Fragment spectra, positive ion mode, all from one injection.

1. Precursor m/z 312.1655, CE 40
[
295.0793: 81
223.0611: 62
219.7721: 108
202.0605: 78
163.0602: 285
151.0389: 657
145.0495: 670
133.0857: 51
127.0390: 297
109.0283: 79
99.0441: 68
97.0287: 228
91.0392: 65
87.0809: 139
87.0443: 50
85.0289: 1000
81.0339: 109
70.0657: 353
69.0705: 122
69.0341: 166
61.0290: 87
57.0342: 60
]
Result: The ion is C12H26NO8+. Estimated probability 0.97. Retention time: 327 s.
Peaks:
  57.0342 C3H5O+
  61.0290 C2H5O2+
  69.0341 C4H5O+
  69.0705 C5H9+
  81.0339 C5H5O+
  85.0289 C4H5O2+
  87.0443 C4H7O2+
  87.0809 C5H11O+
  91.0392 C3H7O3+
  97.0287 C5H5O2+
  99.0441 C5H7O2+
  109.0283 C6H5O2+
  127.0390 C6H7O3+ loss of C6H19NO5
  133.0857 C6H13O3+ loss of C6H13NO5
  145.0495 C6H9O4+ loss of C6H17NO4
  151.0389 C8H7O3+ loss of C4H19NO5
  163.0602 C6H11O5+ loss of C6H15NO3

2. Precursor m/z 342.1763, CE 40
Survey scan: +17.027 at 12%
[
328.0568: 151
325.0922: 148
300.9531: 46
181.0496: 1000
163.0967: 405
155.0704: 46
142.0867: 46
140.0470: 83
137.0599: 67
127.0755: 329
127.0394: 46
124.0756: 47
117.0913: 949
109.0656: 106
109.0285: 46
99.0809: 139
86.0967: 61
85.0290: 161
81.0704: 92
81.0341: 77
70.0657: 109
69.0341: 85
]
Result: Ion C13H28NO9+, likely [M+NH4]+ of C13H24O9; structure open. This ion alone may not settle the call. Estimated probability 0.92. Retention time: 325 s.
Peaks:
  69.0341 C4H5O+
  81.0341 C5H5O+
  81.0704 C6H9+
  85.0290 C4H5O2+
  99.0809 C6H11O+
  109.0285 C6H5O2+
  109.0656 C7H9O+
  117.0913 C6H13O2+
  127.0394 C6H7O3+
  127.0755 C7H11O2+
  137.0599 C8H9O2+
  155.0704 C8H11O3+ loss of C5H17NO6
  163.0967 C7H15O4+ loss of C6H13NO5
  181.0496 C9H9O4+ loss of C4H19NO5

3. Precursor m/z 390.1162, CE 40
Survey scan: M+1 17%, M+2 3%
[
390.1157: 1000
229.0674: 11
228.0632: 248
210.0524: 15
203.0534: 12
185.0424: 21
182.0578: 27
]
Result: Ion C17H21NNaO8+, likely [M+Na]+ of C17H21NO8; structure open. Class: Indoles and derivatives. Estimated probability 0.99. Retention time: 327 s.
Peaks:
  182.0578 C10H9NNaO+
  185.0424 C6H10NaO5+
  203.0534 C6H12NaO6+ loss of C11H9NO2
  210.0524 C11H9NNaO2+ loss of C6H12O6
  228.0632 C11H11NNaO3+ loss of C6H10O5
  390.1157 precursor
Structure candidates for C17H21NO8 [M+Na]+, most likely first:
  0.17 O=C(O)C(Cc1c[nH]c2ccccc12)OC1OC(CO)C(O)C(O)C1O (in silico)
  0.83 not listed

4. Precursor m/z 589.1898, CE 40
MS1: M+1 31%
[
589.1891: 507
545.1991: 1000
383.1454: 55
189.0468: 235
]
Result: Ion C27H34NaO13+, likely [M+Na]+ of C27H34O13; structure open. Estimated probability 0.94. Retention time: 324 s.
Peaks:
  545.1991 C26H34NaO11+ loss of CO2
  589.1891 precursor

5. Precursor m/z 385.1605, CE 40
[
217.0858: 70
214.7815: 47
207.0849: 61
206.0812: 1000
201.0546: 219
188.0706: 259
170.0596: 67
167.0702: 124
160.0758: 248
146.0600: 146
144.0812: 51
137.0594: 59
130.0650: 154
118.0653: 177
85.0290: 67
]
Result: Ion C17H25N2O8+, likely [M+NH4]+ of C17H21NO8; structure open. Class: Indoles and derivatives. Estimated probability 0.95. Retention time: 327 s.
Peaks:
  85.0290 C4H5O2+
  118.0653 C8H8N+
  130.0650 C9H8N+
  137.0594 C8H9O2+
  144.0812 C10H10N+
  146.0600 C9H8NO+
  160.0758 C10H10NO+
  167.0702 C9H11O3+
  170.0596 C11H8NO+
  188.0706 C11H10NO2+ loss of C6H15NO6
  201.0546 C12H9O3+ loss of C5H16N2O5
  206.0812 C11H12NO3+ loss of C6H13NO5
  217.0858 C13H13O3+ loss of C4H12N2O5
Structure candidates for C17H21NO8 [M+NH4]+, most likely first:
  0.12 O=C(O)C(Cc1c[nH]c2ccccc12)OC1OC(CO)C(O)C(O)C1O (in silico)
  0.88 not listed

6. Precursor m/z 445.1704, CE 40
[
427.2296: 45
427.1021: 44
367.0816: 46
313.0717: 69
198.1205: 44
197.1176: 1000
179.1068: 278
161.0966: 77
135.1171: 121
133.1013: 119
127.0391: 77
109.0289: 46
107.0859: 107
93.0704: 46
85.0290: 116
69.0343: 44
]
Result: Ion C20H29O11+, likely [M+H]+ of C20H28O11; structure open. Estimated probability 0.94. Retention time: 329 s.
Peaks:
  69.0343 C4H5O+
  85.0290 C4H5O2+
  93.0704 C7H9+
  107.0859 C8H11+
  109.0289 C6H5O2+
  127.0391 C6H7O3+
  133.1013 C10H13+
  135.1171 C10H15+
  161.0966 C11H13O+
  179.1068 C11H15O2+
  197.1176 C11H17O3+
  313.0717 C17H13O6+ loss of C3H16O5
Structure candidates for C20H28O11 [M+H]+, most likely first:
  0.11 CC1(C)CC(OC2OC(COC(=O)CC(=O)O)C(O)C(O)C2O)CC2(C)OC(=O)C=C12 (in silico)
  0.89 not listed

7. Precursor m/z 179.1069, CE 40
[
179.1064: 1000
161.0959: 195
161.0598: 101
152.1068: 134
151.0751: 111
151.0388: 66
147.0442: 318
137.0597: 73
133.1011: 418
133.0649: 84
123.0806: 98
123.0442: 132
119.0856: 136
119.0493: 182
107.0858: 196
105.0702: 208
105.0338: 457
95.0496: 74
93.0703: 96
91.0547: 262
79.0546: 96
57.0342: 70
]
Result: The ion is C11H15O2+. Estimated probability 1.00. Retention time: 327 s.
Peaks:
  57.0342 C3H5O+ loss of C8H10O
  79.0546 C6H7+ loss of C5H8O2
  91.0547 C7H7+ loss of C4H8O2
  93.0703 C7H9+ loss of C4H6O2
  95.0496 C6H7O+ loss of C5H8O
  105.0338 C7H5O+ loss of C4H10O
  105.0702 C8H9+ loss of C3H6O2
  107.0858 C8H11+ loss of C3H4O2
  119.0493 C8H7O+ loss of C3H8O
  119.0856 C9H11+ loss of C2H4O2
  123.0442 C7H7O2+ loss of C4H8
  123.0806 C8H11O+ loss of C3H4O
  133.0649 C9H9O+ loss of C2H6O
  133.1011 C10H13+ loss of CH2O2
  137.0597 C8H9O2+ loss of C3H6
  151.0751 C9H11O2+ loss of C2H4
  161.0959 C11H13O+ loss of H2O
  179.1064 precursor

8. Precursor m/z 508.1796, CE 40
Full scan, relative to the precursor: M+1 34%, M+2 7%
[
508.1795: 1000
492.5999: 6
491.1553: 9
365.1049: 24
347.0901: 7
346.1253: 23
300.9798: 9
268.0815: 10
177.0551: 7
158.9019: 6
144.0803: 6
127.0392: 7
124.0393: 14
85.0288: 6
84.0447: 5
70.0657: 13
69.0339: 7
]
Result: Ion C22H31NNaO11+, likely [M+Na]+ of C22H31NO11; structure open. Class: Indoles and derivatives. Estimated probability 0.94. Retention time: 326 s.
Peaks:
  69.0339 C4H5O+
  70.0657 C4H8N+
  84.0447 C4H6NO+
  85.0288 C4H5O2+
  124.0393 C6H6NO2+
  127.0392 C6H7O3+
  144.0803 C10H10N+
  177.0551 C10H9O3+
  268.0815 C12H14NO6+
  300.9798 C8H6NaO11+
  365.1049 C12H22NaO11+ loss of C10H9N
  491.1553 C22H28NaO11+ loss of NH3
  508.1795 precursor
Structure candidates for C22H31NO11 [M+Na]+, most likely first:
  0.15 OCC1OC(OCC2OC(OCCc3c[nH]c4ccccc34)C(O)C(O)C2O)C(O)C(O)C1O (in silico)
  0.03 OCC1OC(OC2C(CO)OC(OCCc3c[nH]c4ccccc34)C(O)C2O)C(O)C(O)C1O (in silico)
  0.82 not listed

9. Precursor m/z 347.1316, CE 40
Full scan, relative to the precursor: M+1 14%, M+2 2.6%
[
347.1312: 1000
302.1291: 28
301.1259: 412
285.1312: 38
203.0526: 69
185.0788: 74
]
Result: Ion C13H24NaO9+, likely [M+Na]+ of C13H24O9; structure open. Estimated probability 0.98. Retention time: 324 s.
Peaks:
  185.0788 C7H14NaO4+ loss of C6H10O5
  203.0526 C6H12NaO6+ loss of C7H12O3
  285.1312 C12H22NaO6+ loss of CH2O3
  301.1259 C12H22NaO7+ loss of CH2O2
  347.1312 precursor
Structure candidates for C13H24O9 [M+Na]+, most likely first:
  0.11 O=C(O)C(O)CCCCCOC1OC(CO)C(O)C(O)C1O (in silico)
  0.89 not listed

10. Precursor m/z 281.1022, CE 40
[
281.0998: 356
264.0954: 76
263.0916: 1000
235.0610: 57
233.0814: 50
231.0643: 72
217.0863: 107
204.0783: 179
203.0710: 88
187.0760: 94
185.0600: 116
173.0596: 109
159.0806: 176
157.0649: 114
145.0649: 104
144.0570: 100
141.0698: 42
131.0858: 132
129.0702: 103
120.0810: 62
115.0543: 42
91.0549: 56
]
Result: Ion C14H17O6+, likely [M+H]+ of C14H16O6; structure open. Estimated probability 0.96. Retention time: 323 s.
Peaks:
  91.0549 C7H7+ loss of C7H10O6
  115.0543 C9H7+ loss of C5H10O6
  129.0702 C10H9+ loss of C4H8O6
  131.0858 C10H11+ loss of C4H6O6
  141.0698 C11H9+ loss of C3H8O6
  145.0649 C10H9O+ loss of C4H8O5
  157.0649 C11H9O+ loss of C3H8O5
  159.0806 C11H11O+ loss of C3H6O5
  173.0596 C11H9O2+ loss of C3H8O4
  185.0600 C12H9O2+ loss of C2H8O4
  187.0760 C12H11O2+ loss of C2H6O4
  203.0710 C12H11O3+ loss of C2H6O3
  204.0783 C12H12O3+•
  217.0863 C13H13O3+ loss of CH2O2 + H2O
  233.0814 C13H13O4+ loss of CH4O2
  235.0610 C12H11O5+ loss of C2H6O
  263.0916 C14H15O5+ loss of H2O
  281.0998 precursor

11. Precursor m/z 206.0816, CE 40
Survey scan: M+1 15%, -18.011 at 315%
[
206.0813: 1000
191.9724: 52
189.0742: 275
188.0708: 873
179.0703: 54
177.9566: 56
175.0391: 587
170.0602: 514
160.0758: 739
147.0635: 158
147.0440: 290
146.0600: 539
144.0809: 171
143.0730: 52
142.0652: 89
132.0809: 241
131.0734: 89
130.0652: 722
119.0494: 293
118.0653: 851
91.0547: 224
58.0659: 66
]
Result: Formula C11H11NO3, ion [M+H]+. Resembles Indolelactic acid (O=C(O)C(O)Cc1c[nH]c2ccccc12) but not peak for peak; possibly an isomer. Belongs to Indoles and derivatives. Possibly an in-source product of scan 5. Retention time: 327 s.
Peaks:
  118.0653 C8H8N+ loss of C3H4O3
  130.0652 C9H8N+ loss of C2H4O3
  131.0734 C9H9N+•
  132.0809 C9H10N+ loss of C2H2O3
  142.0652 C10H8N+ loss of CH2O2 + H2O
  144.0809 C10H10N+ loss of CH2O3
  146.0600 C9H8NO+ loss of C2H4O2
  160.0758 C10H10NO+ loss of CH2O2
  170.0602 C11H8NO+ loss of 2 H2O
  188.0708 C11H10NO2+ loss of H2O
  206.0813 precursor

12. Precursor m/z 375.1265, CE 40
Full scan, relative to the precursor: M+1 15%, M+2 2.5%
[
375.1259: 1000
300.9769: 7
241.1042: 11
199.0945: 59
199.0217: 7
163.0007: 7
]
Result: Ion C14H24NaO10+, likely [M+Na]+ of C14H24O10; structure open. Estimated probability 0.99. Retention time: 329 s.
Peaks:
  199.0217 C6H8NaO6+ loss of C8H16O4
  199.0945 C8H16NaO4+ loss of C6H8O6
  375.1259 precursor

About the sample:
Organism or sample type: Triticum aestivum
Mass spectrometer: Thermo Q Exactive HF-X Orbitrap
Strain: Zhengmai 7698
Extract: 80% methanol
Method: positive polarity, C18
Material: grain
Sample: sample source: wheat grains; cultivar: ZM7698
Study: Comparative untargeted metabolomics analysis the wheat grains in cultivars zhengmai 7698 and zhoumai 22
Repository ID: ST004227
